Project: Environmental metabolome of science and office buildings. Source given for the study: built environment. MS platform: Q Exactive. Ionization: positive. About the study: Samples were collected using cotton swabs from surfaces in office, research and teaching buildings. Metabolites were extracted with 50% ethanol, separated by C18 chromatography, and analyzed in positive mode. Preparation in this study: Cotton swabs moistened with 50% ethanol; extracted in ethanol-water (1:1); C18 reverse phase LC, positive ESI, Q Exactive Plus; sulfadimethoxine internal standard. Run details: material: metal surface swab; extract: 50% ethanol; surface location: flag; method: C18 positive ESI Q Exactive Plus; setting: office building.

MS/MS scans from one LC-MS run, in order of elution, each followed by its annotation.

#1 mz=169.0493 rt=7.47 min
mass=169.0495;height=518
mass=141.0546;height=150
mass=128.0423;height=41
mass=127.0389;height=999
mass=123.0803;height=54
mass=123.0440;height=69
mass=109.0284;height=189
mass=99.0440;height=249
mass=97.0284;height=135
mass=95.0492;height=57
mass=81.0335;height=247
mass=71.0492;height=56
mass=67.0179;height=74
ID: Composition C8H9O4+; not identified further. Possibly formed in the source. Estimated probability 0.99.
Peaks: 67.0179 C4H3O+; 71.0492 C4H7O+; 81.0335 C5H5O+; 95.0492 C6H7O+; 97.0284 C5H5O2+; 99.0440 C5H7O2+; 109.0284 C6H5O2+; 123.0440 C7H7O2+; 127.0389 C6H7O3+; 141.0546 C7H9O3+; 169.0495 C8H9O4+ precursor

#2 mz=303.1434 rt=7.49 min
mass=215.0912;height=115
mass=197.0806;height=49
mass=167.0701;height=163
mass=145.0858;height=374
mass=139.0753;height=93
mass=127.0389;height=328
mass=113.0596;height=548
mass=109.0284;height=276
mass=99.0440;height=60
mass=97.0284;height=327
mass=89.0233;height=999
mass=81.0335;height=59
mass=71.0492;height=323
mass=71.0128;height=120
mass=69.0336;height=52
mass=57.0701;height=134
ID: Composition C14H23O7+; not identified further. Estimated probability 0.99.
Peaks: 57.0701 C4H9+; 69.0336 C4H5O+; 71.0128 C3H3O2+; 71.0492 C4H7O+; 81.0335 C5H5O+; 89.0233 C3H5O3+; 97.0284 C5H5O2+; 99.0440 C5H7O2+; 109.0284 C6H5O2+; 113.0596 C6H9O2+; 127.0389 C6H7O3+; 139.0753 C8H11O2+; 145.0858 C7H13O3+; 167.0701 C9H11O3+; 197.0806 C10H13O4+; 215.0912 C10H15O5+

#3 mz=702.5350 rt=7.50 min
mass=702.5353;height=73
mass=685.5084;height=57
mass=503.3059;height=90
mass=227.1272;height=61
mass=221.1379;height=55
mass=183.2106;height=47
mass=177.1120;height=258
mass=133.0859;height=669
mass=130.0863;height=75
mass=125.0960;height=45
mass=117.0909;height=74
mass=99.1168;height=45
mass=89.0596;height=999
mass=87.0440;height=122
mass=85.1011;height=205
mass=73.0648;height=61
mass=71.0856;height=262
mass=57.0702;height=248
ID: C35H76NO12+; most likely C35H72O12 as [M+NH4]+. No structure assigned. Class: Organooxygen compounds. Estimated probability 0.94.
Ranked candidates for C35H72O12 [M+NH4]+: CCCCCCCCCCCCCOCCOCCOCCOCCOCCOCCOCCOCCOCCOCCOCCO, p=0.30; CC(C)CCCCCCCCCCOCCOCCOCCOCCOCCOCCOCCOCCOCCOCCOCCO, p=0.08; other, p=0.62
Peaks: 57.0702 C4H9+; 71.0856 C5H11+; 73.0648 C4H9O+; 85.1011 C6H13+; 87.0440 C4H7O2+; 89.0596 C4H9O2+; 99.1168 C7H15+; 117.0909 C6H13O2+; 125.0960 C8H13O+; 133.0859 C6H13O3+; 177.1120 C8H17O4+; 183.2106 C13H27+; 221.1379 C10H21O5+; 227.1272 C12H19O4+; 503.3059 C22H47O12+; 685.5084 C35H73O12+; 702.5353 C35H76NO12+ precursor

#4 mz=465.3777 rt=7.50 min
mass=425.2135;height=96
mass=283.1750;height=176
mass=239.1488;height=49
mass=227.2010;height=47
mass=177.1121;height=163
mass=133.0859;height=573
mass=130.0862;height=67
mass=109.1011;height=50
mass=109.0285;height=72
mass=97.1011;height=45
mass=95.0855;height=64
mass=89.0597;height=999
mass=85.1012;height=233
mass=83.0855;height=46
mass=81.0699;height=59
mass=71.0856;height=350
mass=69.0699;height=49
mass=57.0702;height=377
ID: C25H53O7+; most likely C25H52O7 as [M+H]+. No structure assigned. Estimated probability 0.95.
Ranked candidates for C25H52O7 [M+H]+: CCCCCCCCCCCCCOCCOCCOCCOCCOCCOCCO, p=0.30; CC(C)CCCCCCCCCCOCCOCCOCCOCCOCCOCCO, p=0.12; other, p=0.58
Peaks: 57.0702 C4H9+; 69.0699 C5H9+; 71.0856 C5H11+; 81.0699 C6H9+; 83.0855 C6H11+; 85.1012 C6H13+; 95.0855 C7H11+; 97.1011 C7H13+; 109.0285 C6H5O2+; 109.1011 C8H13+; 227.2010 C14H27O2+; 239.1488 C10H23O6+; 283.1750 C12H27O7+

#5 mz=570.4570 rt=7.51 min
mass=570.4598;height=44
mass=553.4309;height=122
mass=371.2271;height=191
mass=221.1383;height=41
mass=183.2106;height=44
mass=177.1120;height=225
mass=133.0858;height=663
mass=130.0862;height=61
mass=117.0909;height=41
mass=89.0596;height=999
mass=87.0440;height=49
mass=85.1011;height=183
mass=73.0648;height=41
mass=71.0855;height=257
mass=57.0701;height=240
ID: Composition C29H64NO9+; not identified further. Estimated probability 1.00.
Peaks: 57.0701 C4H9+; 71.0855 C5H11+; 73.0648 C4H9O+; 85.1011 C6H13+; 87.0440 C4H7O2+; 89.0596 C4H9O2+; 117.0909 C6H13O2+; 133.0858 C6H13O3+; 177.1120 C8H17O4+; 183.2106 C13H27+; 221.1383 C10H21O5+; 371.2271 C16H35O9+; 553.4309 C29H61O9+; 570.4598 C29H64NO9+ precursor

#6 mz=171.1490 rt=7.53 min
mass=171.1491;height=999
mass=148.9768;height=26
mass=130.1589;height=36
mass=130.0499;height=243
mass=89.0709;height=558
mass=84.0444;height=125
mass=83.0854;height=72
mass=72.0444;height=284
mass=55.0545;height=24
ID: C9H19N2O+; most likely C9H18N2O as [M+H]+. No structure assigned. Estimated probability 0.92.
Ranked candidates for C9H18N2O [M+H]+: 3-Cyclohexyl-1,1-dimethylurea, CN(C)C(=O)NC1CCCCC1, p=0.14; other, p=0.86
Peaks: 55.0545 C4H7+; 72.0444 C3H6NO+; 83.0854 C6H11+; 84.0444 C4H6NO+; 89.0709 C3H9N2O+; 171.1491 C9H19N2O+ precursor

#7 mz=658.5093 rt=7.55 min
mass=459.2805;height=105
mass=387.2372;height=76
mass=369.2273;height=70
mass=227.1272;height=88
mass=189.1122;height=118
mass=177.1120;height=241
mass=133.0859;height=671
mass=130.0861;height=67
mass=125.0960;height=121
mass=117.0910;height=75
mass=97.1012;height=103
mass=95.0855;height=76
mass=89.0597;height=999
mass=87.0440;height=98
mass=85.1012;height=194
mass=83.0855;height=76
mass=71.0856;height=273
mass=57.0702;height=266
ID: Composition C33H72NO11+; not identified further. Estimated probability 1.00.
Peaks: 57.0702 C4H9+; 71.0856 C5H11+; 83.0855 C6H11+; 85.1012 C6H13+; 87.0440 C4H7O2+; 89.0597 C4H9O2+; 95.0855 C7H11+; 97.1012 C7H13+; 117.0910 C6H13O2+; 125.0960 C8H13O+; 133.0859 C6H13O3+; 177.1120 C8H17O4+; 189.1122 C9H17O4+; 227.1272 C12H19O4+; 459.2805 C20H43O11+

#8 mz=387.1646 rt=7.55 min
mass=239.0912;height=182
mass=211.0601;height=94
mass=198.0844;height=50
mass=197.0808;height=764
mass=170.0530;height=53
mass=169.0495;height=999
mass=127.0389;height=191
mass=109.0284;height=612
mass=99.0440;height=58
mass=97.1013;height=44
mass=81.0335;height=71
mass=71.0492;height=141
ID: Best ion formula, uncertain: C18H27O9+. Estimated probability 0.66.
Ranked candidates for C18H28O10 [M+H-H2O]+: CC(=O)OCC1OC(O)C(OC(=O)C(C)C)C(OC(=O)C(C)C)C1OC(C)=O (in silico), p=0.04; CC(=O)OCC1OC(O)C(OC(C)=O)C(OC(=O)C(C)C)C1OC(=O)C(C)C (in silico), p=0.03; CC(=O)OCC1OC(O)C(OC(=O)C(C)C)C(OC(C)=O)C1OC(=O)C(C)C (in silico), p=0.03; other, p=0.90
Peaks: 71.0492 C4H7O+; 81.0335 C5H5O+; 97.1013 C7H13+; 99.0440 C5H7O2+; 109.0284 C6H5O2+; 127.0389 C6H7O3+; 169.0495 C8H9O4+; 197.0808 C10H13O4+; 211.0601 C10H11O5+; 239.0912 C12H15O5+

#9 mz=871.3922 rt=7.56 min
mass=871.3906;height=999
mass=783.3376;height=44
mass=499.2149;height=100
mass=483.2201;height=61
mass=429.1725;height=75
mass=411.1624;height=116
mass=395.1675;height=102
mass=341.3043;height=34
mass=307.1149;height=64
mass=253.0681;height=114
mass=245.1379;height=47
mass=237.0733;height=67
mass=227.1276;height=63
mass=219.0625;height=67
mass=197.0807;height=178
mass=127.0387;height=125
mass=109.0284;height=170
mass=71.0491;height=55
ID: C40H64NaO19+; most likely C40H64O19 as [M+Na]+. No structure assigned. Estimated probability 0.94.
Peaks: 71.0491 C4H7O+; 109.0284 C6H5O2+; 127.0387 C6H7O3+; 197.0807 C10H13O4+; 219.0625 C10H12NaO4+; 227.1276 C12H19O4+; 237.0733 C10H14NaO5+; 245.1379 C12H21O5+; 253.0681 C10H14NaO6+; 307.1149 C14H20NaO6+; 341.3043 C21H41O3+; 395.1675 C18H28NaO8+; 411.1624 C18H28NaO9+; 429.1725 C18H30NaO10+; 483.2201 C22H36NaO10+; 499.2149 C22H36NaO11+; 871.3906 C40H64NaO19+ precursor

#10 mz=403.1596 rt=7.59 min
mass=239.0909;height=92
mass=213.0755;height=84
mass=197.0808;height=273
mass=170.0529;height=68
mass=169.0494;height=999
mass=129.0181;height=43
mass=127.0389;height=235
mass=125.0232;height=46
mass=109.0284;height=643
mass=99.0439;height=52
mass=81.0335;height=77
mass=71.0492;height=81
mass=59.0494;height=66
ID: C18H27O10+; most likely C18H26O10 as [M+H]+. No structure assigned. Class: Carboxylic acids and derivatives. Estimated probability 0.85.
Peaks: 59.0494 C3H7O+; 71.0492 C4H7O+; 81.0335 C5H5O+; 99.0439 C5H7O2+; 109.0284 C6H5O2+; 125.0232 C6H5O3+; 127.0389 C6H7O3+; 129.0181 C5H5O4+; 169.0494 C8H9O4+; 197.0808 C10H13O4+; 213.0755 C10H13O5+; 239.0909 C12H15O5+

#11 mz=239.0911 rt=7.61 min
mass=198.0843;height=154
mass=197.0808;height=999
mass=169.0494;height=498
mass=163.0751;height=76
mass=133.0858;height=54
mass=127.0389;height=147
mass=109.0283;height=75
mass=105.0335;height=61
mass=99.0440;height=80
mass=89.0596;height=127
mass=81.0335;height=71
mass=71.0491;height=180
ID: C12H15O5+; most likely C12H14O5 as [M+H]+. No structure assigned. Estimated probability 0.96.
Peaks: 71.0491 C4H7O+; 81.0335 C5H5O+; 89.0596 C4H9O2+; 99.0440 C5H7O2+; 105.0335 C7H5O+; 109.0283 C6H5O2+; 127.0389 C6H7O3+; 163.0751 C10H11O2+; 169.0494 C8H9O4+; 197.0808 C10H13O4+

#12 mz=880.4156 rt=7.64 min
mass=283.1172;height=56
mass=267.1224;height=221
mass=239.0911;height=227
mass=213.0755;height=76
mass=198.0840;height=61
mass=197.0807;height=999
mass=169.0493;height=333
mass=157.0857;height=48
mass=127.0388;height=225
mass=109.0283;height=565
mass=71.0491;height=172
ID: C40H66NO20+; most likely C40H62O20 as [M+NH4]+. No structure assigned. Estimated probability 0.96.
Peaks: 71.0491 C4H7O+; 109.0283 C6H5O2+; 127.0388 C6H7O3+; 157.0857 C8H13O3+; 169.0493 C8H9O4+; 197.0807 C10H13O4+; 213.0755 C10H13O5+; 239.0911 C12H15O5+; 267.1224 C14H19O5+; 283.1172 C14H19O6+

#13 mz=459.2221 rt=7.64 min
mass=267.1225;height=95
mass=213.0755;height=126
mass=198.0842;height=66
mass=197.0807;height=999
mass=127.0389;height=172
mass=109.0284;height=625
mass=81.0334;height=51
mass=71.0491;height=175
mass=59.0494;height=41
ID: Composition C22H35O10+; not identified further. Estimated probability 0.95.
Peaks: 59.0494 C3H7O+; 71.0491 C4H7O+; 81.0334 C5H5O+; 109.0284 C6H5O2+; 127.0389 C6H7O3+; 197.0807 C10H13O4+; 213.0755 C10H13O5+; 267.1225 C14H19O5+

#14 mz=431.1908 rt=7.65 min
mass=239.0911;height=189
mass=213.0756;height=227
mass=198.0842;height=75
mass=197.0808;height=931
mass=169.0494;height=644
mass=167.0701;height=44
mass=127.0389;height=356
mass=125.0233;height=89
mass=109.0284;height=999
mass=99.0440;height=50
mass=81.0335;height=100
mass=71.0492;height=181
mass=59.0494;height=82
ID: Best ion formula, uncertain: C20H31O10+. Estimated probability 0.78.
Peaks: 59.0494 C3H7O+; 71.0492 C4H7O+; 81.0335 C5H5O+; 99.0440 C5H7O2+; 109.0284 C6H5O2+; 125.0233 C6H5O3+; 127.0389 C6H7O3+; 167.0701 C9H11O3+; 169.0494 C8H9O4+; 197.0808 C10H13O4+; 213.0756 C10H13O5+; 239.0911 C12H15O5+

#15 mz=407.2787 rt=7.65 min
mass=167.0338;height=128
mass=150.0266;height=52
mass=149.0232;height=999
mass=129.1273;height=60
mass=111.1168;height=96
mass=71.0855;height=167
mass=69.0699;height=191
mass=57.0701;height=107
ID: C24H39O5+; most likely C24H38O5 as [M+H]+. No structure assigned. Estimated probability 0.97.
Peaks: 57.0701 C4H9+; 69.0699 C5H9+; 71.0855 C5H11+; 111.1168 C8H15+; 129.1273 C8H17O+; 149.0232 C8H5O3+; 167.0338 C8H7O4+

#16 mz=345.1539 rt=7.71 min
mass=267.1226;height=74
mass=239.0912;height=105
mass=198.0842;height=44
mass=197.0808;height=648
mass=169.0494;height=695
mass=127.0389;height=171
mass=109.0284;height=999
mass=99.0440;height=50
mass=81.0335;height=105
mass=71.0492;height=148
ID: Best ion formula, uncertain: C16H25O8+. Estimated probability 0.81.
Peaks: 71.0492 C4H7O+; 81.0335 C5H5O+; 99.0440 C5H7O2+; 109.0284 C6H5O2+; 127.0389 C6H7O3+; 169.0494 C8H9O4+; 197.0808 C10H13O4+; 239.0912 C12H15O5+; 267.1226 C14H19O5+

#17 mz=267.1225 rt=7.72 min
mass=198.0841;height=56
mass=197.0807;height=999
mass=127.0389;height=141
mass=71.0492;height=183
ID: Composition C14H19O5+; not identified further. Estimated probability 0.99.
Peaks: 71.0492 C4H7O+; 127.0389 C6H7O3+; 197.0807 C10H13O4+

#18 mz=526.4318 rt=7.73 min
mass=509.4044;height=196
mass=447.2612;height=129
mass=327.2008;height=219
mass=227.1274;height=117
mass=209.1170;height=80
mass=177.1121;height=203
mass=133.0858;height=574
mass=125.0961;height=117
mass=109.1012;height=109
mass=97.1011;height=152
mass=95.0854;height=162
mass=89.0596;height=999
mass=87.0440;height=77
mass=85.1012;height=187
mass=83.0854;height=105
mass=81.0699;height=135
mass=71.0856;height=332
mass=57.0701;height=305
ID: C27H60NO8+; most likely C27H56O8 as [M+NH4]+. No structure assigned. Estimated probability 0.94.
Ranked candidates for C27H56O8 [M+NH4]+: CCCCCCCCCCCCCOCCOCCOCCOCCOCCOCCOCCO, p=0.30; CC(C)CCCCCCCCCCOCCOCCOCCOCCOCCOCCOCCO, p=0.06; other, p=0.64
Peaks: 57.0701 C4H9+; 71.0856 C5H11+; 81.0699 C6H9+; 83.0854 C6H11+; 85.1012 C6H13+; 87.0440 C4H7O2+; 95.0854 C7H11+; 97.1011 C7H13+; 109.1012 C8H13+; 125.0961 C8H13O+; 209.1170 C12H17O3+; 227.1274 C12H19O4+; 327.2008 C14H31O8+; 509.4044 C27H57O8+

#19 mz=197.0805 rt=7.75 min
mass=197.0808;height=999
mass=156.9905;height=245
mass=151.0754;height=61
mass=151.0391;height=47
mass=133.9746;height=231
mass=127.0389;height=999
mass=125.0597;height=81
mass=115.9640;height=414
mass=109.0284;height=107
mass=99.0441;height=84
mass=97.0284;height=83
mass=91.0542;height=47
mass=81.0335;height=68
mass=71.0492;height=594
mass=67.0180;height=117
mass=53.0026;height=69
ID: Composition C10H13O4+; not identified further. Possibly formed in the source. Estimated probability 1.00.
Peaks: 53.0026 C3HO+; 67.0180 C4H3O+; 71.0492 C4H7O+; 81.0335 C5H5O+; 91.0542 C7H7+; 97.0284 C5H5O2+; 99.0441 C5H7O2+; 109.0284 C6H5O2+; 125.0597 C7H9O2+; 127.0389 C6H7O3+; 151.0391 C8H7O3+; 151.0754 C9H11O2+; 197.0808 C10H13O4+ precursor

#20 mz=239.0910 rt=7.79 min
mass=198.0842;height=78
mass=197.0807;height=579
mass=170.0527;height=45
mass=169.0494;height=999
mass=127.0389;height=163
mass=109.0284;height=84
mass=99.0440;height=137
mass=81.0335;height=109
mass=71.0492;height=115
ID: Composition C12H15O5+; not identified further. Estimated probability 1.00.
Peaks: 71.0492 C4H7O+; 81.0335 C5H5O+; 99.0440 C5H7O2+; 109.0284 C6H5O2+; 127.0389 C6H7O3+; 169.0494 C8H9O4+; 197.0807 C10H13O4+
